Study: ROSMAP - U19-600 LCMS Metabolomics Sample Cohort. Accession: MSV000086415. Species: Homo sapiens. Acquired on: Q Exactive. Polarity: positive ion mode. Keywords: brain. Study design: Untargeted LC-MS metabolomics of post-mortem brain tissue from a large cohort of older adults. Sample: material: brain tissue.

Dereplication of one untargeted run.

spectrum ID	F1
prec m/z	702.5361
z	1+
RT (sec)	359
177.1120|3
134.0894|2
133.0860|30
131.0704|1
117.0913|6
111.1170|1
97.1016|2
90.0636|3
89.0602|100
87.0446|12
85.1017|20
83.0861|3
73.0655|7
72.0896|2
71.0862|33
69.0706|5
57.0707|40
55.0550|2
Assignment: Likely formula C35H72O12 ([M+NH4]+, ion C35H76NO12+). Likely class: Organooxygen compounds.
Peak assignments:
  57.0707: C4H9+
  69.0706: C5H9+
  71.0862: C5H11+
  73.0655: C4H9O+
  85.1017: C6H13+
  87.0446: C4H7O2+
  89.0602: C4H9O2+
  117.0913: C6H13O2+
  133.0860: C6H13O3+
Structure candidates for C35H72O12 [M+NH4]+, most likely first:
  CCCCCCCCCCCCCOCCOCCOCCOCCOCCOCCOCCOCCOCCOCCOCCO: 0.30
  CC(C)CCCCCCCCCCOCCOCCOCCOCCOCCOCCOCCOCCOCCOCCOCCO: 0.08
  other: 0.62

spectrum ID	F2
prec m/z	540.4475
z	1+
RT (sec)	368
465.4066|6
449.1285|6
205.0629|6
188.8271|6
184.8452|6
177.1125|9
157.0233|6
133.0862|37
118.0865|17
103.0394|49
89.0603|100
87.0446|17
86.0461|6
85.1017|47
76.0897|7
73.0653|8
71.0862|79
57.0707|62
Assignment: Likely formula C28H58O8 ([M+NH4]+, ion C28H62NO8+). Likely class: Organooxygen compounds.
Peak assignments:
  57.0707: C4H9+
  71.0862: C5H11+
  73.0653: C4H9O+
  85.1017: C6H13+
  87.0446: C4H7O2+
  103.0394: C4H7O3+
Structure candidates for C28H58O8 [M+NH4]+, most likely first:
  CCCCCCCCCCCCCCOCCOCCOCCOCCOCCOCCOCCO: 0.48
  other: 0.52

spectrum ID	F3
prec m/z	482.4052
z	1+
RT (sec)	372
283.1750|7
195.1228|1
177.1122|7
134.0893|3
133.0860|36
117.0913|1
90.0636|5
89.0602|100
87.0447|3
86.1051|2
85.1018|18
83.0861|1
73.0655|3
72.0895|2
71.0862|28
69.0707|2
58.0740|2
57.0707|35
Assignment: Likely formula C25H52O7 ([M+NH4]+, ion C25H56NO7+). Likely class: Organooxygen compounds.
Peak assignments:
  57.0707: C4H9+
  71.0862: C5H11+
  85.1018: C6H13+
  283.1750: C12H27O7+
Structure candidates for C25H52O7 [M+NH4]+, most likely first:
  CCCCCCCCCCCCCOCCOCCOCCOCCOCCOCCO: 0.30
  CC(C)CCCCCCCCCCOCCOCCOCCOCCOCCOCCO: 0.11
  other: 0.59

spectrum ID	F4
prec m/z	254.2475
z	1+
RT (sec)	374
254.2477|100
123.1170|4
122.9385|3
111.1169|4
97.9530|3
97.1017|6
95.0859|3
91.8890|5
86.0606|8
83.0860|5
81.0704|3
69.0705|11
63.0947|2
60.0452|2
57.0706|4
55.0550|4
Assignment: Ion formula C16H32NO+; adduct and structure open.
Peak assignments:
  55.0550: C4H7+
  57.0706: C4H9+
  60.0452: C2H6NO+
  69.0705: C5H9+
  81.0704: C6H9+
  83.0860: C6H11+
  86.0606: C4H8NO+
  95.0859: C7H11+
  97.1017: C7H13+
  111.1169: C8H15+
  123.1170: C9H15+
  254.2477: C16H32NO+ precursor
Structure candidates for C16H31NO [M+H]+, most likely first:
  N-tetradec-1-enylacetamide, CCCCCCCCCCCCC=CNC(C)=O: 0.09
  other: 0.91

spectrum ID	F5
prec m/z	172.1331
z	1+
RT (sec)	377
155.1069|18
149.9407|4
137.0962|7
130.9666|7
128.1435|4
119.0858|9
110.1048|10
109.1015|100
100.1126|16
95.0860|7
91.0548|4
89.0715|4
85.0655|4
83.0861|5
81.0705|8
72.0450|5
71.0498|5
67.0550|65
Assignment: Likely formula C9H14O2 ([M+NH4]+, ion C9H18NO2+).
Peak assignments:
  67.0550: C5H7+
  71.0498: C4H7O+
  81.0705: C6H9+ (loss of C3H9NO2)
  83.0861: C6H11+ (loss of C3H7NO2)
  85.0655: C5H9O+ (loss of C4H9NO)
  95.0860: C7H11+ (loss of C2H7NO2)
  109.1015: C8H13+ (loss of CH5NO2)
  119.0858: C9H11+ (loss of 2 H2O + NH3)
  137.0962: C9H13O+ (loss of H2O + NH3)
  155.1069: C9H15O2+ (loss of NH3)

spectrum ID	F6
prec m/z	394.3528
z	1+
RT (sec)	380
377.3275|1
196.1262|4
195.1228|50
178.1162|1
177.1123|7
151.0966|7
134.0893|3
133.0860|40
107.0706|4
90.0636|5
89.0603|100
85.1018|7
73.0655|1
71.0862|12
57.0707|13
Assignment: Likely formula C21H44O5 ([M+NH4]+, ion C21H48NO5+). Likely class: Organooxygen compounds.
Peak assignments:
  57.0707: C4H9+
  71.0862: C5H11+
  85.1018: C6H13+
  107.0706: C4H11O3+
  151.0966: C6H15O4+
  195.1228: C8H19O5+
Structure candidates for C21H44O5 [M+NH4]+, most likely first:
  2-[2-[2-(2-tridecoxyethoxy)ethoxy]ethoxy]ethanol, CCCCCCCCCCCCCOCCOCCOCCOCCO: 0.30
  2-[2-[2-[2-(11-methyldodecoxy)ethoxy]ethoxy]ethoxy]ethanol, CC(C)CCCCCCCCCCOCCOCCOCCOCCO: 0.05
  other: 0.65

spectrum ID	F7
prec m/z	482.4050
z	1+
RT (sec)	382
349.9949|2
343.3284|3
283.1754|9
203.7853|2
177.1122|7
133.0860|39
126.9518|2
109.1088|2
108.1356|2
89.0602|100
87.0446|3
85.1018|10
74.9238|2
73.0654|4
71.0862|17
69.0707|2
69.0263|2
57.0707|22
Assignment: Likely formula C25H52O7 ([M+NH4]+, ion C25H56NO7+). Likely class: Organooxygen compounds.
Peak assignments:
  57.0707: C4H9+
  71.0862: C5H11+
  73.0654: C4H9O+
  85.1018: C6H13+
  283.1754: C12H27O7+
Structure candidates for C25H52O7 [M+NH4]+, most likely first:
  CCCCCCCCCCCCCOCCOCCOCCOCCOCCOCCO: 0.30
  CC(C)CCCCCCCCCCOCCOCCOCCOCCOCCOCCO: 0.11
  other: 0.59

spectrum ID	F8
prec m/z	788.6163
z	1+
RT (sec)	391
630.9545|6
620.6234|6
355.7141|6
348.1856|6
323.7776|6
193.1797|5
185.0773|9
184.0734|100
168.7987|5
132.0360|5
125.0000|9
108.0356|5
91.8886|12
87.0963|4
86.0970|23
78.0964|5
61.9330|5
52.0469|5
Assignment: phosphatidylcholine; PC 36:1; C44H86NO8P; [M+H]+. Sum composition; the individual chains are not resolved.
Peak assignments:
  86.0970: C5H12N+
  125.0000: C2H6O4P+
  184.0734: C5H15NO4P+

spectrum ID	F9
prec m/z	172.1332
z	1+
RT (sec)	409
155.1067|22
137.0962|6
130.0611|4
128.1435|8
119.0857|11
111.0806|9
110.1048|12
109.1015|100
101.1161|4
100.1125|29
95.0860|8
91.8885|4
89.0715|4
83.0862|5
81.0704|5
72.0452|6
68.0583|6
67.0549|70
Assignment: Ion formula C9H18NO2+; adduct and structure open.
Peak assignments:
  67.0549: C5H7+
  81.0704: C6H9+ (loss of C3H9NO2)
  83.0862: C6H11+ (loss of C3H7NO2)
  95.0860: C7H11+ (loss of C2H7NO2)
  109.1015: C8H13+ (loss of CH5NO2)
  111.0806: C7H11O+ (loss of C2H7NO)
  119.0857: C9H11+ (loss of 2 H2O + NH3)
  137.0962: C9H13O+ (loss of H2O + NH3)
  155.1067: C9H15O2+ (loss of NH3)

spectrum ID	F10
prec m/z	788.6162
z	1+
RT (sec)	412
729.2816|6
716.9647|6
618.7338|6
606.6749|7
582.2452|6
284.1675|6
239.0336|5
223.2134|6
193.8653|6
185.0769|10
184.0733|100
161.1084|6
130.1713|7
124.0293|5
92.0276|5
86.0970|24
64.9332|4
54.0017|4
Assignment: Level 3: PC 36:1 | C44H86NO8P | [M+H]+. Only the total of carbons and double bonds is known.
Peak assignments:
  86.0970: C5H12N+
  184.0733: C5H15NO4P+

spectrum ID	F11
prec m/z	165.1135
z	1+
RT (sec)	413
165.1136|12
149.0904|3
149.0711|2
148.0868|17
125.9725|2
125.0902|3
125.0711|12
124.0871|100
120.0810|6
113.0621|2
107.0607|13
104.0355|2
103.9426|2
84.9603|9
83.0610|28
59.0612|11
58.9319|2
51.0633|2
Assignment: Ion formula C8H13N4+; adduct and structure open.
Peak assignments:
  59.0612: C2H7N2+
  83.0610: C4H7N2+ (loss of C4H6N2)
  107.0607: C6H7N2+ (loss of C2H6N2)
  124.0871: C6H10N3+ (loss of C2H3N)
  148.0868: C8H10N3+ (loss of NH3)
  165.1136: C8H13N4+ precursor

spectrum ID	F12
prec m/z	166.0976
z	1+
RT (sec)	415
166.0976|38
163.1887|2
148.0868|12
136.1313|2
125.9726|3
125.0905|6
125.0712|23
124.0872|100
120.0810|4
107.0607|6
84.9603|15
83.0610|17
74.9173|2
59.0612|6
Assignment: Likely formula C8H11N3O ([M+H]+, ion C8H12N3O+).
Peak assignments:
  59.0612: C2H7N2+
  83.0610: C4H7N2+ (loss of C4H5NO)
  107.0607: C6H7N2+ (loss of C2H5NO)
  124.0872: C6H10N3+ (loss of C2H2O)
  125.0712: C6H9N2O+ (loss of C2H3N)
  148.0868: C8H10N3+ (loss of H2O)
  166.0976: C8H12N3O+ precursor
Structure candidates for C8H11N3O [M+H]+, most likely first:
  N-(2,4-diaminophenyl)acetamide, CC(=O)Nc1ccc(N)cc1N: 0.08
  CC(=O)Nc1cnc(C)nc1C (in silico): 0.05
  N-(2,5-dimethylpyrimidin-4-yl)acetamide, CC(=O)Nc1nc(C)ncc1C (in silico): 0.03
  other: 0.84

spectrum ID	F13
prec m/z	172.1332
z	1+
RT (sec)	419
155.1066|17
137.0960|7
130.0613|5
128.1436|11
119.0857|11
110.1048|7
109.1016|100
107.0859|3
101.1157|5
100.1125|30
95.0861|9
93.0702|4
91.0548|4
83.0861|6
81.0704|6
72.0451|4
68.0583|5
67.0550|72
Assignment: Ion formula C9H18NO2+; adduct and structure open.
Peak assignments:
  67.0550: C5H7+
  81.0704: C6H9+ (loss of C3H9NO2)
  83.0861: C6H11+ (loss of C3H7NO2)
  93.0702: C7H9+ (loss of C2H9NO2)
  95.0861: C7H11+ (loss of C2H7NO2)
  109.1016: C8H13+ (loss of CH5NO2)
  119.0857: C9H11+ (loss of 2 H2O + NH3)
  137.0960: C9H13O+ (loss of H2O + NH3)
  155.1066: C9H15O2+ (loss of NH3)

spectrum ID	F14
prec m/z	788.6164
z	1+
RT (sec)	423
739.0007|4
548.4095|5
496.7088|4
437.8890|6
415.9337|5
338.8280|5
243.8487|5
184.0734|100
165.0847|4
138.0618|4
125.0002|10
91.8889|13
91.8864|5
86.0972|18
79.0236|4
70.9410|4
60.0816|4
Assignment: [M+H]+ of PC 36:1, C44H86NO8P (rule-based lipid annotation).
Peak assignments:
  86.0972: C5H12N+
  125.0002: C2H6O4P+
  184.0734: C5H15NO4P+
  548.4095: C29H59NO6P+

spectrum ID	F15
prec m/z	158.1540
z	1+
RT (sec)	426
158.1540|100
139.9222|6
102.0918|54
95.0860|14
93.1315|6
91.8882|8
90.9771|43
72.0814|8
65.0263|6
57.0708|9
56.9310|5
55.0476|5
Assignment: Likely formula C9H19NO ([M+H]+, ion C9H20NO+).
Peak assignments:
  57.0708: C4H9+
  72.0814: C4H10N+ (loss of C5H10O)
  95.0860: C7H11+ (loss of C2H9NO)
  102.0918: C5H12NO+ (loss of C4H8)
  158.1540: C9H20NO+ precursor
Structure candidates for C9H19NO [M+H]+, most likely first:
  3-methyl-N-(2-methylpropyl)butanamide, CC(C)CNC(=O)CC(C)C: 0.04
  N,N-dibutylformamide, CCCCN(C=O)CCCC: 0.04
  N-(2-methylpropyl)pentanamide, CCCCC(=O)NCC(C)C: 0.04
  other: 0.88

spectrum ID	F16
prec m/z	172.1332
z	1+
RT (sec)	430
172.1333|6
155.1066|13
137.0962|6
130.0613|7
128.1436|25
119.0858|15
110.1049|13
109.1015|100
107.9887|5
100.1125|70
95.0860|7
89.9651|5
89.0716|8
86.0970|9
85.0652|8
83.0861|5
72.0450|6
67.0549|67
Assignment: Ion formula C9H18NO2+; adduct and structure open.
Peak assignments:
  67.0549: C5H7+
  83.0861: C6H11+ (loss of C3H7NO2)
  85.0652: C5H9O+ (loss of C4H9NO)
  95.0860: C7H11+ (loss of C2H7NO2)
  109.1015: C8H13+ (loss of CH5NO2)
  119.0858: C9H11+ (loss of 2 H2O + NH3)
  137.0962: C9H13O+ (loss of H2O + NH3)
  155.1066: C9H15O2+ (loss of NH3)
  172.1333: C9H18NO2+ precursor

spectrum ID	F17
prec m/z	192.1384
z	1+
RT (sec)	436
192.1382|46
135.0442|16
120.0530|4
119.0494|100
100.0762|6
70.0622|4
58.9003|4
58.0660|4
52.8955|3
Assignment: Ion formula C12H18NO+; adduct and structure open. Likely class: Benzene and substituted derivatives.
Peak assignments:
  58.0660: C3H8N+
  100.0762: C5H10NO+ (loss of C7H8)
  119.0494: C8H7O+ (loss of C4H11N)
  192.1382: C12H18NO+ precursor

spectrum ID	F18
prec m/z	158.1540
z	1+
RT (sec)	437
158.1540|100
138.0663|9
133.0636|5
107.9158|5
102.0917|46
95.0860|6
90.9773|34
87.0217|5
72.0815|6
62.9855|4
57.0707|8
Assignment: Likely formula C9H19NO ([M+H]+, ion C9H20NO+).
Peak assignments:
  57.0707: C4H9+
  72.0815: C4H10N+ (loss of C5H10O)
  95.0860: C7H11+ (loss of C2H9NO)
  102.0917: C5H12NO+ (loss of C4H8)
  158.1540: C9H20NO+ precursor
Structure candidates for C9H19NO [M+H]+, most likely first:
  3-methyl-N-(2-methylpropyl)butanamide, CC(C)CNC(=O)CC(C)C: 0.04
  N,N-dibutylformamide, CCCCN(C=O)CCCC: 0.04
  N-(2-methylpropyl)pentanamide, CCCCC(=O)NCC(C)C: 0.04
  other: 0.88

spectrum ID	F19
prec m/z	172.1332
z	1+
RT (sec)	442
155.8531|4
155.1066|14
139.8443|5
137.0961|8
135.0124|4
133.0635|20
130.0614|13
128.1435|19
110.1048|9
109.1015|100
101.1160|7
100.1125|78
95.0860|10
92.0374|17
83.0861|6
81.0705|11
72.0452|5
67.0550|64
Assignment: Ion formula C9H18NO2+; adduct and structure open.
Peak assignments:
  67.0550: C5H7+
  81.0705: C6H9+ (loss of C3H9NO2)
  83.0861: C6H11+ (loss of C3H7NO2)
  95.0860: C7H11+ (loss of C2H7NO2)
  109.1015: C8H13+ (loss of CH5NO2)
  137.0961: C9H13O+ (loss of H2O + NH3)
  155.1066: C9H15O2+ (loss of NH3)

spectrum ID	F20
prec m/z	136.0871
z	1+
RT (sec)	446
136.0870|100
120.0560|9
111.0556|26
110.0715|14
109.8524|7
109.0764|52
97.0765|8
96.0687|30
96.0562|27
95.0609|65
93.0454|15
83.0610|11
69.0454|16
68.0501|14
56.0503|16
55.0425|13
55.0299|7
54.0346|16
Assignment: Ion formula C7H10N3+; adduct and structure open.
Peak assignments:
  54.0346: C3H4N+ (loss of C4H6N2)
  55.0299: C2H3N2+ (loss of C5H7N)
  56.0503: C3H6N+ (loss of C4H4N2)
  68.0501: C4H6N+ (loss of C3H4N2)
  69.0454: C3H5N2+ (loss of C4H5N)
  83.0610: C4H7N2+ (loss of C3H3N)
  93.0454: C5H5N2+ (loss of C2H5N)
  95.0609: C5H7N2+ (loss of C2H3N)
  96.0562: C4H6N3+ (loss of C3H4)
  97.0765: C5H9N2+ (loss of C2HN)
  109.0764: C6H9N2+ (loss of HCN)
  110.0715: C5H8N3+ (loss of C2H2)
  120.0560: C6H6N3+ (loss of CH4)
  136.0870: C7H10N3+ precursor

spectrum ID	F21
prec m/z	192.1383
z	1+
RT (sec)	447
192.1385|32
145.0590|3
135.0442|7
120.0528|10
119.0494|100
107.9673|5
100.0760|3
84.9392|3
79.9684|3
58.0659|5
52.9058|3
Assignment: Ion formula C12H18NO+; adduct and structure open. Likely class: Benzene and substituted derivatives.
Peak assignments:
  58.0659: C3H8N+
  119.0494: C8H7O+ (loss of C4H11N)
  192.1385: C12H18NO+ precursor

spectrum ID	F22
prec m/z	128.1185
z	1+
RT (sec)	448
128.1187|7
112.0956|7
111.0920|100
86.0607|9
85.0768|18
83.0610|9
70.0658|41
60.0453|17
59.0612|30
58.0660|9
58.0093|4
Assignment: Ion formula C6H14N3+; adduct and structure open.
Peak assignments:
  58.0660: C3H8N+ (loss of C3H6N2)
  59.0612: C2H7N2+ (loss of C4H7N)
  70.0658: C4H8N+ (loss of C2H6N2)
  83.0610: C4H7N2+ (loss of C2H7N)
  85.0768: C4H9N2+ (loss of C2H5N)
  111.0920: C6H11N2+ (loss of NH3)
  128.1187: C6H14N3+ precursor
Structure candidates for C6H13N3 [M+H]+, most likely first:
  2-(2-methyl-4,5-dihydroimidazol-1-yl)ethanamine, CC1=NCCN1CCN: 0.10
  other: 0.90

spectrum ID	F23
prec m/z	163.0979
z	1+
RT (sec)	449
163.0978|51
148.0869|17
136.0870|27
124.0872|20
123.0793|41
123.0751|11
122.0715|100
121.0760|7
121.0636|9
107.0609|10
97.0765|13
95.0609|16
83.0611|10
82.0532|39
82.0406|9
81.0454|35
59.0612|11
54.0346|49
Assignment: Ion formula C8H11N4+; adduct and structure open.
Peak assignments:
  54.0346: C3H4N+
  59.0612: C2H7N2+
  81.0454: C4H5N2+ (loss of C4H6N2)
  82.0406: C3H4N3+ (loss of C5H7N)
  83.0611: C4H7N2+ (loss of C4H4N2)
  95.0609: C5H7N2+ (loss of C3H4N2)
  97.0765: C5H9N2+ (loss of C3H2N2)
  107.0609: C6H7N2+ (loss of C2H4N2)
  121.0760: C7H9N2+ (loss of CH2N2)
  122.0715: C6H8N3+ (loss of C2H3N)
  123.0793: C6H9N3+•
  124.0872: C6H10N3+ (loss of C2HN)
  136.0870: C7H10N3+ (loss of HCN)
  163.0978: C8H11N4+ precursor

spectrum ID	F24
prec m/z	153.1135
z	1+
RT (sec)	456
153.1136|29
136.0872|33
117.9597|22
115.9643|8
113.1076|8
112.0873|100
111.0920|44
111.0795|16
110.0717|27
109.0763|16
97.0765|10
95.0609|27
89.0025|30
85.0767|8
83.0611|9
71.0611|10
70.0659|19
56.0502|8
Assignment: Ion formula C7H13N4+; adduct and structure open.
Peak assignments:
  56.0502: C3H6N+ (loss of C4H7N3)
  70.0659: C4H8N+ (loss of C3H5N3)
  71.0611: C3H7N2+ (loss of C4H6N2)
  83.0611: C4H7N2+ (loss of C3H6N2)
  85.0767: C4H9N2+ (loss of C3H4N2)
  95.0609: C5H7N2+ (loss of C2H6N2)
  97.0765: C5H9N2+ (loss of C2H4N2)
  109.0763: C6H9N2+ (loss of CH4N2)
  110.0717: C5H8N3+ (loss of C2H5N)
  111.0920: C6H11N2+ (loss of CH2N2)
  112.0873: C5H10N3+ (loss of C2H3N)
  113.1076: C6H13N2+ (loss of CN2)
  136.0872: C7H10N3+ (loss of NH3)
  153.1136: C7H13N4+ precursor

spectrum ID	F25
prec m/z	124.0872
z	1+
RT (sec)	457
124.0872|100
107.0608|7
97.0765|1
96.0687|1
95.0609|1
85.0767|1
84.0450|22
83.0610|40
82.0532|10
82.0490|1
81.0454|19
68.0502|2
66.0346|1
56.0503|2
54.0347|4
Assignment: Ion formula C6H10N3+; adduct and structure open.
Peak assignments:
  54.0347: C3H4N+ (loss of C3H6N2)
  56.0503: C3H6N+ (loss of C3H4N2)
  81.0454: C4H5N2+ (loss of C2H5N)
  83.0610: C4H7N2+ (loss of C2H3N)
  107.0608: C6H7N2+ (loss of NH3)
  124.0872: C6H10N3+ precursor

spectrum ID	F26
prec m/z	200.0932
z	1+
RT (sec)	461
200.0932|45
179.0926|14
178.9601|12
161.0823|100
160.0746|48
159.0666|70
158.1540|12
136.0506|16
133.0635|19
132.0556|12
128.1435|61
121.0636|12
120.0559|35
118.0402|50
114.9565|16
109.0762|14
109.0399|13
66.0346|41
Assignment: Ion formula C10H10N5+; adduct and structure open. This ion alone may not settle the call.
Peak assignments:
  66.0346: C4H4N+
  118.0402: C6H4N3+ (loss of C4H6N2)
  120.0559: C6H6N3+ (loss of C4H4N2)
  121.0636: C6H7N3+•
  132.0556: C7H6N3+ (loss of C3H4N2)
  133.0635: C7H7N3+•
  159.0666: C8H7N4+ (loss of C2H3N)
  160.0746: C8H8N4+•
  161.0823: C8H9N4+ (loss of C2HN)
  200.0932: C10H10N5+ precursor

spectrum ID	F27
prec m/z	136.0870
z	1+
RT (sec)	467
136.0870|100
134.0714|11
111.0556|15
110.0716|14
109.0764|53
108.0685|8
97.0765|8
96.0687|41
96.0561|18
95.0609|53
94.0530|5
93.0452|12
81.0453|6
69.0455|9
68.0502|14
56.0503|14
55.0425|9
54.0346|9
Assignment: Ion formula C7H10N3+; adduct and structure open.
Peak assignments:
  54.0346: C3H4N+ (loss of C4H6N2)
  56.0503: C3H6N+ (loss of C4H4N2)
  68.0502: C4H6N+ (loss of C3H4N2)
  69.0455: C3H5N2+ (loss of C4H5N)
  81.0453: C4H5N2+ (loss of C3H5N)
  93.0452: C5H5N2+ (loss of C2H5N)
  95.0609: C5H7N2+ (loss of C2H3N)
  96.0561: C4H6N3+ (loss of C3H4)
  97.0765: C5H9N2+ (loss of C2HN)
  108.0685: C6H8N2+•
  109.0764: C6H9N2+ (loss of HCN)
  110.0716: C5H8N3+ (loss of C2H2)
  136.0870: C7H10N3+ precursor

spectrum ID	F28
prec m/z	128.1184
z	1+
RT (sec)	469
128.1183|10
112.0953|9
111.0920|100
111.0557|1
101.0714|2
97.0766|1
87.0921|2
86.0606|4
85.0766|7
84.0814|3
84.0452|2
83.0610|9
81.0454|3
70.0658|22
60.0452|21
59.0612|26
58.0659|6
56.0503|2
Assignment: Ion formula C6H14N3+; adduct and structure open.
Peak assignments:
  58.0659: C3H8N+ (loss of C3H6N2)
  59.0612: C2H7N2+ (loss of C4H7N)
  70.0658: C4H8N+ (loss of C2H6N2)
  83.0610: C4H7N2+ (loss of C2H7N)
  85.0766: C4H9N2+ (loss of C2H5N)
  111.0920: C6H11N2+ (loss of NH3)
  128.1183: C6H14N3+ precursor
Structure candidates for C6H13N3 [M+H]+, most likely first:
  2-(2-methyl-4,5-dihydroimidazol-1-yl)ethanamine, CC1=NCCN1CCN: 0.10
  other: 0.90

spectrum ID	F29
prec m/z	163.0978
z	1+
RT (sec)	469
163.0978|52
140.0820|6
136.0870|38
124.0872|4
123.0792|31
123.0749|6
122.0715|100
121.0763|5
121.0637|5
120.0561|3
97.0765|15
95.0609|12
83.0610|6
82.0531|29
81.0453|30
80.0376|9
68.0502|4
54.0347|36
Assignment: Ion formula C8H11N4+; adduct and structure open.
Peak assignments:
  54.0347: C3H4N+
  81.0453: C4H5N2+ (loss of C4H6N2)
  83.0610: C4H7N2+ (loss of C4H4N2)
  95.0609: C5H7N2+ (loss of C3H4N2)
  97.0765: C5H9N2+ (loss of C3H2N2)
  121.0763: C7H9N2+ (loss of CH2N2)
  122.0715: C6H8N3+ (loss of C2H3N)
  123.0792: C6H9N3+•
  124.0872: C6H10N3+ (loss of C2HN)
  136.0870: C7H10N3+ (loss of HCN)
  163.0978: C8H11N4+ precursor
